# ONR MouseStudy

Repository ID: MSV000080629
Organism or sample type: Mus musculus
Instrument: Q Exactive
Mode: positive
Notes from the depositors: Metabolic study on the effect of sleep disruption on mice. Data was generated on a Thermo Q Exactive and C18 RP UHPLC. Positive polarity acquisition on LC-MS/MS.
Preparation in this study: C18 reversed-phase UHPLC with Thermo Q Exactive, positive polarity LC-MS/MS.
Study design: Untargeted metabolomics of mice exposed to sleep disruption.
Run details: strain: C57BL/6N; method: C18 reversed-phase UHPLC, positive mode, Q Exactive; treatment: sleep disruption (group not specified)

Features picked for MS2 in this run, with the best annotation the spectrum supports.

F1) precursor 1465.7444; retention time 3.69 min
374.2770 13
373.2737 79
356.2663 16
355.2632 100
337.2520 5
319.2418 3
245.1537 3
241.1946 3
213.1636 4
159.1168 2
Not annotated.

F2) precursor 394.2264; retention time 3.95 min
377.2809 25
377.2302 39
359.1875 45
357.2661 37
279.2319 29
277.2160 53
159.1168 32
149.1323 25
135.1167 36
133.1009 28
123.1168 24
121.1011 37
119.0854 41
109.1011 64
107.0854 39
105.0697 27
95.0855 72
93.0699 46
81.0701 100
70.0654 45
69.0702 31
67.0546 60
The ion is C18H36NO6S+. Estimated probability 0.97.
Peak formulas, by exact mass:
  67.0546 C5H7+
  69.0702 C5H9+
  81.0701 C6H9+
  93.0699 C7H9+
  95.0855 C7H11+
  105.0697 C8H9+
  107.0854 C8H11+
  109.1011 C8H13+
  119.0854 C9H11+
  123.1168 C9H15+
  135.1167 C10H15+
  149.1323 C11H17+
  159.1168 C12H15+
  359.1875 C18H31O5S+ (loss of H2O + NH3)

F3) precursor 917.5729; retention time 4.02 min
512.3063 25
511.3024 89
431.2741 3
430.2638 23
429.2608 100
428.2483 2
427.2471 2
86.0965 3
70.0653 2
No annotation.

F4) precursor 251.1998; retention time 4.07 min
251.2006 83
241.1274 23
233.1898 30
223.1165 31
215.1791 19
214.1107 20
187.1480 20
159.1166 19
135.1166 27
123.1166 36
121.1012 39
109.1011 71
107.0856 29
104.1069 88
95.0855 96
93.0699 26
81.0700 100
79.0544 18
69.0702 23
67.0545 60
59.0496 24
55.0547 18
The ion is C16H27O2+. Estimated probability 1.00.
Peak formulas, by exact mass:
  55.0547 C4H7+
  59.0496 C3H7O+
  67.0545 C5H7+
  69.0702 C5H9+
  79.0544 C6H7+
  81.0700 C6H9+
  93.0699 C7H9+
  95.0855 C7H11+
  107.0856 C8H11+
  109.1011 C8H13+
  123.1166 C9H15+
  135.1166 C10H15+
  187.1480 C14H19+ (loss of C2H8O2)
  215.1791 C16H23+ (loss of 2 H2O)
  233.1898 C16H25O+ (loss of H2O)
  251.2006 C16H27O2+ precursor

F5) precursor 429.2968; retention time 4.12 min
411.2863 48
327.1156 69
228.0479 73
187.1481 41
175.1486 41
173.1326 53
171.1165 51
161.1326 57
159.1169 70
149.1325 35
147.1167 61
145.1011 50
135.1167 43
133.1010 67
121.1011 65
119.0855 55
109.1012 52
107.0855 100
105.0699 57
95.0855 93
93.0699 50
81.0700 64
The ion is C27H41O4+. Estimated probability 0.97.
Peak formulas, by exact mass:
  81.0700 C6H9+
  93.0699 C7H9+
  95.0855 C7H11+
  105.0699 C8H9+
  107.0855 C8H11+
  109.1012 C8H13+
  119.0855 C9H11+
  135.1167 C10H15+
  145.1011 C11H13+
  147.1167 C11H15+
  149.1325 C11H17+
  159.1169 C12H15+
  161.1326 C12H17+
  171.1165 C13H15+
  173.1326 C13H17+
  175.1486 C13H19+
  187.1481 C14H19+

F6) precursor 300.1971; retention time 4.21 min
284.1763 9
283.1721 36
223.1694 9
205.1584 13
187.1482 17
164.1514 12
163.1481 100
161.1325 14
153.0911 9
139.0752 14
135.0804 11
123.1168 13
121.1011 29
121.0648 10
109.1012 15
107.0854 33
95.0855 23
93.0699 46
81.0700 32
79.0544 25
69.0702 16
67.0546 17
The ion is C16H30NO2S+. Estimated probability 0.93.
Peak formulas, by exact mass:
  67.0546 C5H7+
  69.0702 C5H9+
  79.0544 C6H7+
  81.0700 C6H9+
  93.0699 C7H9+
  95.0855 C7H11+
  107.0854 C8H11+
  109.1012 C8H13+
  121.0648 C8H9O+
  123.1168 C9H15+
  135.0804 C9H11O+
  139.0752 C8H11O2+
  153.0911 C9H13O2+
  161.1325 C12H17+
  163.1481 C12H19+
  187.1482 C14H19+
  205.1584 C14H21O+ (loss of C2H9NOS)
  223.1694 C14H23O2+ (loss of C2H7NS)
  283.1721 C16H27O2S+ (loss of NH3)

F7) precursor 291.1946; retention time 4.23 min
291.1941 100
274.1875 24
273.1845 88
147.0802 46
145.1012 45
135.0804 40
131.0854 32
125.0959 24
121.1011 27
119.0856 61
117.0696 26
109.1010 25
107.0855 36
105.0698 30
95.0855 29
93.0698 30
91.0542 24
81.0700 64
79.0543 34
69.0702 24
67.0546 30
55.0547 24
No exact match. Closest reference: FA 18:3;O2 ([M+H-H2O]+ 293.2111), shifted by -2.0157 (-H2). That gives C18H27O3+. The formula is firmer than the structure.
Peak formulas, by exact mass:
  55.0547 C4H7+
  67.0546 C5H7+
  69.0702 C5H9+
  79.0543 C6H7+
  81.0700 C6H9+
  91.0542 C7H7+
  93.0698 C7H9+
  95.0855 C7H11+
  105.0698 C8H9+
  107.0855 C8H11+
  109.1010 C8H13+
  117.0696 C9H9+
  119.0856 C9H11+
  125.0959 C8H13O+
  131.0854 C10H11+
  135.0804 C9H11O+
  145.1012 C11H13+
  147.0802 C10H11O+
  273.1845 C18H25O2+ (loss of H2O)
  291.1941 C18H27O3+ precursor

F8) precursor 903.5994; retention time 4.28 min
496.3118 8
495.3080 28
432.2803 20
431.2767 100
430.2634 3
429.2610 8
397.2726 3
No confident match or formula.

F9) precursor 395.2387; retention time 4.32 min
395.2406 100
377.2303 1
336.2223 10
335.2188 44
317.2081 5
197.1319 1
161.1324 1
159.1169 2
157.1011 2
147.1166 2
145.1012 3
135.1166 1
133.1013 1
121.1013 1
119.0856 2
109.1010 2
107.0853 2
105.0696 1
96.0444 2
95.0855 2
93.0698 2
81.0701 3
Ion C20H36NaO6+, likely [M+Na]+ of C20H36O6; structure open. Estimated probability 0.96.
Peak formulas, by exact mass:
  81.0701 C6H9+
  93.0698 C7H9+
  95.0855 C7H11+
  109.1010 C8H13+
  119.0856 C9H11+
  145.1012 C11H13+
  147.1166 C11H15+
  159.1169 C12H15+
  317.2081 C18H30NaO3+ (loss of C2H6O3)
  335.2188 C18H32NaO4+ (loss of C2H4O2)
  395.2406 C20H36NaO6+ precursor

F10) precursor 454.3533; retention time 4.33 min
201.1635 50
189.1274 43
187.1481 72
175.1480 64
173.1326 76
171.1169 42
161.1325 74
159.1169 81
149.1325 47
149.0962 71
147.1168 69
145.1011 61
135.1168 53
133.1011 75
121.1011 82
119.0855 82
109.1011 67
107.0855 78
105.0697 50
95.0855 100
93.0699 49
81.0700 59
Ion C26H48NO5+, likely [M+NH4]+ of C26H44O5; structure open. Estimated probability 0.88.
Peak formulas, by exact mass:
  81.0700 C6H9+
  93.0699 C7H9+
  95.0855 C7H11+
  105.0697 C8H9+
  107.0855 C8H11+
  109.1011 C8H13+
  119.0855 C9H11+
  135.1168 C10H15+
  145.1011 C11H13+
  147.1168 C11H15+
  149.0962 C10H13O+
  149.1325 C11H17+
  159.1169 C12H15+
  161.1325 C12H17+
  171.1169 C13H15+
  173.1326 C13H17+
  175.1480 C13H19+
  187.1481 C14H19+
  189.1274 C13H17O+
  201.1635 C15H21+

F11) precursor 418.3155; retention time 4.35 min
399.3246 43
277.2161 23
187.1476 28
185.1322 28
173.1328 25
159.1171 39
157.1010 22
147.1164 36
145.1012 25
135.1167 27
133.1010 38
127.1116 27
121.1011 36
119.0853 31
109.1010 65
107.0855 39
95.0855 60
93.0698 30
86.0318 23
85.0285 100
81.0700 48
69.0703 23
acylcarnitine; CAR 15:0;O2; C22H43NO6; [M+H]+.
Peak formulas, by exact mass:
  69.0703 C5H9+
  81.0700 C6H9+
  85.0285 C4H5O2+
  93.0698 C7H9+
  95.0855 C7H11+
  107.0855 C8H11+
  109.1010 C8H13+
  119.0853 C9H11+
  127.1116 C8H15O+
  135.1167 C10H15+
  145.1012 C11H13+
  147.1164 C11H15+
  157.1010 C12H13+
  159.1171 C12H15+
  173.1328 C13H17+
  185.1322 C14H17+
  187.1476 C14H19+

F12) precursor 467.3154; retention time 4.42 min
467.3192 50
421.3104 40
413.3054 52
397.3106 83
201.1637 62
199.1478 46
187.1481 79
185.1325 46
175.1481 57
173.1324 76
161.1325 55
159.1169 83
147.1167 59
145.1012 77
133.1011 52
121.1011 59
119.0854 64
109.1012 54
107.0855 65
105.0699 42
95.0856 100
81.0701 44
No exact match. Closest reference: enoxolone, CC1(C(=O)O)CCC2(C)CCC3(C)C(=CC(=O)C4C5(C)CCC(O)C(C)(C)C5CCC43C)C2C1 ([M+H-H2O]+ 453.3363), shifted by +13.9793 (+O -H2). That gives C30H43O4+. The link is tentative.
Peak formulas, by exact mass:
  81.0701 C6H9+
  95.0856 C7H11+
  105.0699 C8H9+
  107.0855 C8H11+
  109.1012 C8H13+
  119.0854 C9H11+
  145.1012 C11H13+
  147.1167 C11H15+
  159.1169 C12H15+
  161.1325 C12H17+
  173.1324 C13H17+
  175.1481 C13H19+
  185.1325 C14H17+
  187.1481 C14H19+
  199.1478 C15H19+
  201.1637 C15H21+
  421.3104 C29H41O2+ (loss of CH2O2)
  467.3192 C30H43O4+ precursor
